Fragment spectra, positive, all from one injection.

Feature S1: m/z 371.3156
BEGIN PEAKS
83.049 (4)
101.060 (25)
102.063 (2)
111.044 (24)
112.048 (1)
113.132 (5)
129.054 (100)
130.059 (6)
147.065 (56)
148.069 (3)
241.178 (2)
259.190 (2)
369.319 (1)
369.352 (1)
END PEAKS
C22H42O4, seen as [M+H]+. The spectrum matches Di(2-ethylhexyl) adipate, CCCCC(CC)COC(=O)CCCCC(=O)OCC(CC)CCCC (MSI level 2). Belongs to Fatty Acyls. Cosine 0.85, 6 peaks. tR 7.3 min.
Peak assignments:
  101.060 = C5H9O2+
  111.044 = C6H7O2+
  129.054 = C6H9O3+
  147.065 = C6H11O4+
  259.190 = C14H27O4+ (piece *OC(=O)CCCCC(=O)OCC(CC)CCCC)

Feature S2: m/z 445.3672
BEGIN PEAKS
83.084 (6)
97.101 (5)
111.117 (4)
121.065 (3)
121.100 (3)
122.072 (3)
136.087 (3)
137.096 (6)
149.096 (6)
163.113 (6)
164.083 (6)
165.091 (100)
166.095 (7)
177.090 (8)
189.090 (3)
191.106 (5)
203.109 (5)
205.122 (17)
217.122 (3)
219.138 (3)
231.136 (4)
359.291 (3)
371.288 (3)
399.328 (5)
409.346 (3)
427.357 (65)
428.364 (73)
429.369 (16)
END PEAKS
Composition C29H49O3+; not identified further. (p = 1.00). tR 7.0 min.
Peak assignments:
  97.101 = C7H13+
  137.096 = C9H13O+
  149.096 = C10H13O+
  165.091 = C10H13O2+
  191.106 = C12H15O2+
  205.122 = C13H17O2+
  427.357 = C29H47O2+ (H2O lost)
  428.364 = C29H48O2+•

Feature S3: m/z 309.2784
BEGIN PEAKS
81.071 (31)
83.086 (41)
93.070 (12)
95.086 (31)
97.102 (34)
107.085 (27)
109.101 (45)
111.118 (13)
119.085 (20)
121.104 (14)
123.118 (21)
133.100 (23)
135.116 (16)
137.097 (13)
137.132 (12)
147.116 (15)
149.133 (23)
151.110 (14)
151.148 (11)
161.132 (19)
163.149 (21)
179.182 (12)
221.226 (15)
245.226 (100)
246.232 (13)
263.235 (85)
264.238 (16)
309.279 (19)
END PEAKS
C20H37O2+; most likely C20H36O2 as [M+H]+. No structure assigned. Class: Fatty Acyls. (p = 0.96). tR 7.5 min.
Peak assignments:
  81.071 = C6H9+
  83.086 = C6H11+
  93.070 = C7H9+
  95.086 = C7H11+
  107.085 = C8H11+
  109.101 = C8H13+
  119.085 = C9H11+ (C11H26O2 lost)
  133.100 = C10H13+ (C10H24O2 lost)
  135.116 = C10H15+ (C10H22O2 lost)
  137.097 = C9H13O+ (C11H24O lost)
  137.132 = C10H17+ (C10H20O2 lost)
  147.116 = C11H15+ (C9H22O2 lost)
  149.133 = C11H17+ (C9H20O2 lost)
  151.148 = C11H19+ (C9H18O2 lost)
  161.132 = C12H17+ (C8H20O2 lost)
  221.226 = C16H29+ (C4H8O2 lost)
  245.226 = C18H29+ (C2H8O2 lost)
  309.279 = C20H37O2+ precursor

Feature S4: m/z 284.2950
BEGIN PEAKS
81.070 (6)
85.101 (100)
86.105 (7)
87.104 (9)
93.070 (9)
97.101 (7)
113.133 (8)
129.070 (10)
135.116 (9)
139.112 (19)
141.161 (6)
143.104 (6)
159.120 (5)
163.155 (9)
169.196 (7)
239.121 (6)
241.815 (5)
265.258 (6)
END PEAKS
Composition C18H38NO+; not identified further. (p = 0.92). tR 7.0 min.
Peak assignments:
  81.070 = C6H9+
  85.101 = C6H13+ (C12H25NO lost)
  93.070 = C7H9+ (C11H29NO lost)
  97.101 = C7H13+ (C11H25NO lost)
  113.133 = C8H17+ (C10H21NO lost)
  135.116 = C10H15+ (C8H23NO lost)
  139.112 = C9H15O+ (C9H23N lost)

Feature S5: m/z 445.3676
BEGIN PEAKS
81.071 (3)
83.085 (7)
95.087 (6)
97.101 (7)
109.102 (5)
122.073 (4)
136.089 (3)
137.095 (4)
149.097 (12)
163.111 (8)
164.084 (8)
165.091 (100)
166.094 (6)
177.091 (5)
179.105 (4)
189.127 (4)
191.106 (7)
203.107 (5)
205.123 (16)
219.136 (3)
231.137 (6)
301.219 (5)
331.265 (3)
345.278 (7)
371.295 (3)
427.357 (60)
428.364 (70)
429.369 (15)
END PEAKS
Composition C29H49O3+; not identified further. Class: Prenol lipids. (p = 1.00). tR 7.0 min.
Peak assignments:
  83.085 = C6H11+
  97.101 = C7H13+
  109.102 = C8H13+
  137.095 = C9H13O+
  163.111 = C11H15O+
  165.091 = C10H13O2+
  177.091 = C11H13O2+
  191.106 = C12H15O2+
  203.107 = C13H15O2+
  205.123 = C13H17O2+
  345.278 = C23H37O2+ (C6H12O lost)
  427.357 = C29H47O2+ (H2O lost)
  428.364 = C29H48O2+•

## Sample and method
Organism or sample type: Homo sapiens
Instrument: maXis
Extract: 90% ethanol
Method: RP C18 LC-MS/MS positive, maXis qTOF
Material: feces (swab extract)
Dataset: AMG 500 antibiotics 09222016
